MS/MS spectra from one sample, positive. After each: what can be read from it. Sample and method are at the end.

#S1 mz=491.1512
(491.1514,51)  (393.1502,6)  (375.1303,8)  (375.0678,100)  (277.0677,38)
C22H28NaO11+; most likely C22H28O11 as [M+Na]+. No structure assigned. tR 11.5 min.

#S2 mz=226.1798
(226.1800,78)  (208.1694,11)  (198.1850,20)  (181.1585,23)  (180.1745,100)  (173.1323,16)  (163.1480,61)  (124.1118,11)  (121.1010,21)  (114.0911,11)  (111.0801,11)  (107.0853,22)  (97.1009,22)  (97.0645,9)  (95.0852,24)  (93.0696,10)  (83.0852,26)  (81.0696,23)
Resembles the [M+H-H2O]+ spectrum of Brassylic acid (O=C(O)CCCCCCCCCCCC(=O)O, m/z 227.1642); the precursor differs by +HN -O. Ion formula C13H24NO2+. The link is tentative. tR 11.8 min.

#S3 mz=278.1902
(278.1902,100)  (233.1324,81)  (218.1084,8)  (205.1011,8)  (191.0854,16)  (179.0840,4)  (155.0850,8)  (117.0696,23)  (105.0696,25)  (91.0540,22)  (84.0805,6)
Ion formula C20H24N+; adduct and structure open. Likely class: Dibenzocycloheptenes. tR 10.7 min.

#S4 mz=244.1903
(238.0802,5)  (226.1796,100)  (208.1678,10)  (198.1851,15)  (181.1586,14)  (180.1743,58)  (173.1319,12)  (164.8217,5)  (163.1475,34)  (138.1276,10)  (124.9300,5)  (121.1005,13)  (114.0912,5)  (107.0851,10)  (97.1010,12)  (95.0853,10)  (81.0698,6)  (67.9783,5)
Main product ions: 226.1796 C13H24NO2+, 180.1743 C12H22N+. C13H26NO3+; most likely C13H25NO3 as [M+H]+. No structure assigned. Likely class: Fatty Acyls. tR 11.8 min.
Structure candidates for C13H25NO3 [M+H]+, most likely first: 13-amino-13-oxotridecanoic acid, NC(=O)CCCCCCCCCCCC(=O)O (in silico) (21%) | not listed (79%)

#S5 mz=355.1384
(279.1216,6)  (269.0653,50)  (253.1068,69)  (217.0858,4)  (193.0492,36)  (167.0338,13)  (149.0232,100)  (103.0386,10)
C17H23O8+; most likely C17H22O8 as [M+H]+. No structure assigned. Likely class: Benzene and substituted derivatives. tR 11.2 min.

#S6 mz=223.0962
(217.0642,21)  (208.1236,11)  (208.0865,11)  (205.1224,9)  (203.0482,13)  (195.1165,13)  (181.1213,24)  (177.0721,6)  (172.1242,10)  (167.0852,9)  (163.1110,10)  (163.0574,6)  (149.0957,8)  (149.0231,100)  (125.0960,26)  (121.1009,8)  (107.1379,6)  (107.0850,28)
C12H15O4+; most likely C12H14O4 as [M+H]+. No structure assigned. tR 12.4 min.
Structure candidates for C12H14O4 [M+H]+, most likely first: Monobutyl phthalate, CCCCOC(=O)c1ccccc1C(=O)O (15%) | Diethyl phthalate, CCOC(=O)c1ccccc1C(=O)OCC (11%) | not listed (74%)

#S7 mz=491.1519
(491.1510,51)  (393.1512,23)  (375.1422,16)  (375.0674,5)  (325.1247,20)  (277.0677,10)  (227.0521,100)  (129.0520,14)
C22H28NaO11+; most likely C22H28O11 as [M+Na]+. No structure assigned. tR 11.7 min.

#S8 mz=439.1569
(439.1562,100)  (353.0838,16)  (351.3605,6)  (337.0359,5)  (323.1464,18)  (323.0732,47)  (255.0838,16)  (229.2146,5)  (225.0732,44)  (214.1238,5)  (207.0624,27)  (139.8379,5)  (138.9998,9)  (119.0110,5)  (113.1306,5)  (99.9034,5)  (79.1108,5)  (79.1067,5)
C19H28NaO10+; most likely C19H28O10 as [M+Na]+. No structure assigned. Likely class: Carboxylic acids and derivatives. tR 12.0 min.

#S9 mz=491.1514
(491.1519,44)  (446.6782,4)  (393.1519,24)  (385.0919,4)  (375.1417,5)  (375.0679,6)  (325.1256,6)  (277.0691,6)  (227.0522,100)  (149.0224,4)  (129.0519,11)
C22H28NaO11+; most likely C22H28O11 as [M+Na]+. No structure assigned. tR 11.7 min.

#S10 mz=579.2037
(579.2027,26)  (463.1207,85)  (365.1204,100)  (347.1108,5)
Main product ions: 463.1207 C20H24NaO11+, 365.1204 C16H22NaO8+. C26H36NaO13+; most likely C26H36O13 as [M+Na]+. No structure assigned. tR 11.9 min.

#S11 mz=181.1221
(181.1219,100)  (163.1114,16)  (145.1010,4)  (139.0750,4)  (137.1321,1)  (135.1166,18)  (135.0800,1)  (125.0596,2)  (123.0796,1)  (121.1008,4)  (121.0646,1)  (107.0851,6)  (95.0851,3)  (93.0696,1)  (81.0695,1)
Assigned ions: 163.1114 C11H15O+, 145.1010 C11H13+, 139.0750 C8H11O2+, 135.1166 C10H15+, 121.1008 C9H13+, 107.0851 C8H11+. [M+H]+, C11H16O2, CC1(C)CCCC2(C)OC(=O)C=C12, Dihydroactinidiolide [level 2]. Belongs to Organoheterocyclic compounds / Benzofurans. tR 11.9 min.

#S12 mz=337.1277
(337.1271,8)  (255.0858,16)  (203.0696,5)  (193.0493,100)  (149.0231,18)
Tentative composition C17H21O7+. tR 11.0 min.

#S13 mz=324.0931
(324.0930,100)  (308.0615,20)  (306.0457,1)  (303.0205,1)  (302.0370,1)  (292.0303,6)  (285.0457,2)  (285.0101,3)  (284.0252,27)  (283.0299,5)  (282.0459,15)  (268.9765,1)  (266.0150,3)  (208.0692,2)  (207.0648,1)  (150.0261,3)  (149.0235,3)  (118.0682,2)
Not annotated. tR 10.8 min.

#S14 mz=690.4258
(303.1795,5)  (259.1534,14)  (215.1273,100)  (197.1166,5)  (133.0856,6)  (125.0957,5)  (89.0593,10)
Peaks explained: 259.1534 C13H23O5+, 215.1273 C11H19O4+. C31H64NO15+; most likely C31H60O15 as [M+NH4]+. No structure assigned. tR 11.4 min.
Structure candidates for C31H60O15 [M+NH4]+, most likely first: O=C(O)CCCCCCCC(=O)OCCOCCOCCOCCOCCOCCOCCOCCOCCOCCOCCO (in silico) (20%) | not listed (80%)

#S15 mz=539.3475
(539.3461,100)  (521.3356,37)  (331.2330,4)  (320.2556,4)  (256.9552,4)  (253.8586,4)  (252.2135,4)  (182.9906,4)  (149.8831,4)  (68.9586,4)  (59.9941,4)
Unknown. tR 10.8 min.

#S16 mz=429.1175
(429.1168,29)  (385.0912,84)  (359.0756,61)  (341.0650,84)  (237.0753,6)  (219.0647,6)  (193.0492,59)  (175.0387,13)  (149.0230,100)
Fragments: 385.0912 C20H17O8+, 149.0230 C8H5O3+. Ion formula C22H21O9+; adduct and structure open. Likely class: Carboxylic acids and derivatives. tR 11.6 min.

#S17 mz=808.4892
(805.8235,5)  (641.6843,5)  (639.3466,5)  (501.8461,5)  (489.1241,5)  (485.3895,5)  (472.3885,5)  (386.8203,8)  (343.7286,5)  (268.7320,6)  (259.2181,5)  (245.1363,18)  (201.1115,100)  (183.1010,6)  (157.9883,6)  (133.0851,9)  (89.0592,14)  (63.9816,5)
Unknown. tR 11.0 min.

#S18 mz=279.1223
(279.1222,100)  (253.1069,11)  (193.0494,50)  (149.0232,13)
Peaks explained: 193.0494 C10H9O4+, 149.0232 C8H5O3+. Ion formula C15H19O5+; adduct and structure open. tR 10.9 min.
Structure candidates for C15H20O6 [M+H-H2O]+, most likely first: CC(C)(CO)COC(=O)c1ccc(C(=O)OCCO)cc1 (16%) | not listed (84%)

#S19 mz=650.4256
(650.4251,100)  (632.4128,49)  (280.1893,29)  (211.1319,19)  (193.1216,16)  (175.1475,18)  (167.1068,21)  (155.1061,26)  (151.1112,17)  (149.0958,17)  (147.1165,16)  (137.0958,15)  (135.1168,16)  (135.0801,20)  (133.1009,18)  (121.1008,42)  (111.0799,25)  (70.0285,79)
Ion formula C36H60NO9+; adduct and structure open. tR 12.3 min.

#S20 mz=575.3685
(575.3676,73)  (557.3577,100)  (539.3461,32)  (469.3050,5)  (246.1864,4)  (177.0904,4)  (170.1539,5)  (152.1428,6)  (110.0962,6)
Assigned ions: 557.3577 C32H49N2O6+, 539.3461 C32H47N2O5+, 152.1428 C10H18N+, 110.0962 C7H12N+. Tentative composition C32H51N2O7+. tR 11.7 min.

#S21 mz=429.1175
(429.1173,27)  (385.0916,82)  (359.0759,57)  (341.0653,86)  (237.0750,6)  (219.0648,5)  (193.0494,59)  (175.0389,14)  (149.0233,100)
Peaks explained: 385.0916 C20H17O8+, 341.0653 C18H13O7+, 149.0233 C8H5O3+. Ion formula C22H21O9+; adduct and structure open. Likely class: Carboxylic acids and derivatives. tR 11.7 min.

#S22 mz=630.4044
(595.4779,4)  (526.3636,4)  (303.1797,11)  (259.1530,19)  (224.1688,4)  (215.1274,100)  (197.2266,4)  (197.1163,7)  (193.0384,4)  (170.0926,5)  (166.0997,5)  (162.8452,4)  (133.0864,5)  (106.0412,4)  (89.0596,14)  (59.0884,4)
C29H60NO13+; most likely C29H56O13 as [M+NH4]+. No structure assigned. tR 11.1 min.

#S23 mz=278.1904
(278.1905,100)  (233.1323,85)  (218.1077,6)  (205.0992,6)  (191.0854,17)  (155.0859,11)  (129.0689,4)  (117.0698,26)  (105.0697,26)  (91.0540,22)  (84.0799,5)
Ion formula C20H24N+; adduct and structure open. Likely class: Dibenzocycloheptenes. tR 10.7 min.

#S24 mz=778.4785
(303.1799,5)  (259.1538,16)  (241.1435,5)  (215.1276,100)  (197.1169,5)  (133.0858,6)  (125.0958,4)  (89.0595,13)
Fragments: 259.1538 C13H23O5+, 215.1276 C11H19O4+. C35H72NO17+; most likely C35H68O17 as [M+NH4]+. No structure assigned. tR 11.7 min.
Structure candidates for C35H68O17 [M+NH4]+, most likely first: O=C(O)CCCCCCCC(=O)OCCOCCOCCOCCOCCOCCOCCOCCOCCOCCOCCOCCOCCO (in silico) (22%) | not listed (78%)

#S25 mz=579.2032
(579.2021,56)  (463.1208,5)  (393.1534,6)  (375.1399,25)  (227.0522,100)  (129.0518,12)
Assigned ions: 463.1208 C20H24NaO11+, 393.1534 C20H25O8+, 375.1399 C18H24NaO7+, 227.0522 C8H12NaO6+, 129.0518 C4H10NaO3+. C26H36NaO13+; most likely C26H36O13 as [M+Na]+. No structure assigned. tR 12.0 min.

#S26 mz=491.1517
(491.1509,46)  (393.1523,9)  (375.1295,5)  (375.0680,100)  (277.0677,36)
Fragment formulas: 375.0680 C16H16NaO9+, 277.0677 C12H14NaO6+. C22H28NaO11+; most likely C22H28O11 as [M+Na]+. No structure assigned. tR 11.6 min.

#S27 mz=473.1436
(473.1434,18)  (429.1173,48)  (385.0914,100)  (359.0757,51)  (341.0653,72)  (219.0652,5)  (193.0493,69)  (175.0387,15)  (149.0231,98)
Fragments: 429.1173 C22H21O9+, 385.0914 C20H17O8+, 359.0757 C18H15O8+, 341.0653 C18H13O7+, 193.0493 C10H9O4+, 149.0231 C8H5O3+. Ion formula C24H25O10+; adduct and structure open. Likely class: Carboxylic acids and derivatives. tR 11.9 min.

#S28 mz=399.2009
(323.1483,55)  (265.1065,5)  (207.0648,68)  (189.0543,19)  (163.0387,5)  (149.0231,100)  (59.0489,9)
C20H31O8+; most likely C20H30O8 as [M+H]+. No structure assigned. Likely class: Benzene and substituted derivatives. tR 12.3 min.
Structure candidates for C20H30O8 [M+H]+, most likely first: bis[2-(2-hydroxypropoxy)propyl] benzene-1,4-dicarboxylate, CC(O)COC(C)COC(=O)c1ccc(C(=O)OCC(C)OCC(C)O)cc1 (21%) | CC(O)COCC(C)OC(=O)c1ccc(C(=O)OC(C)COCC(C)O)cc1 (8%) | bis[3-(3-hydroxypropoxy)propyl] benzene-1,4-dicarboxylate, O=C(OCCCOCCCO)c1ccc(C(=O)OCCCOCCCO)cc1 (6%) | bis[3-(3-hydroxypropoxy)propyl] benzene-1,3-dicarboxylate, O=C(OCCCOCCCO)c1cccc(C(=O)OCCCOCCCO)c1 (5%) | not listed (60%)

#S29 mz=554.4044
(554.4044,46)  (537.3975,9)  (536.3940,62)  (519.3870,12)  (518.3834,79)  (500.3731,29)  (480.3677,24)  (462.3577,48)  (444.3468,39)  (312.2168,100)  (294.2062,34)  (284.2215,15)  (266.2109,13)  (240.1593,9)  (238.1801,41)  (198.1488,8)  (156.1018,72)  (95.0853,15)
Ion formula C31H56NO7+; adduct and structure open. tR 12.4 min.

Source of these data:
Source given for the study: environmental samples
MS platform: Q Exactive
Preparation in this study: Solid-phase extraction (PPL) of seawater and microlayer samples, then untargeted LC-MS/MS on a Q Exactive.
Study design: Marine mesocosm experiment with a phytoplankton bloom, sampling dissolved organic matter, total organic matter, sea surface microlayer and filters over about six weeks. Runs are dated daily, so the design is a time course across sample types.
Extract: solid-phase extraction (PPL)
Material: sea surface microlayer
Setting: seaspray mesocosm
Project: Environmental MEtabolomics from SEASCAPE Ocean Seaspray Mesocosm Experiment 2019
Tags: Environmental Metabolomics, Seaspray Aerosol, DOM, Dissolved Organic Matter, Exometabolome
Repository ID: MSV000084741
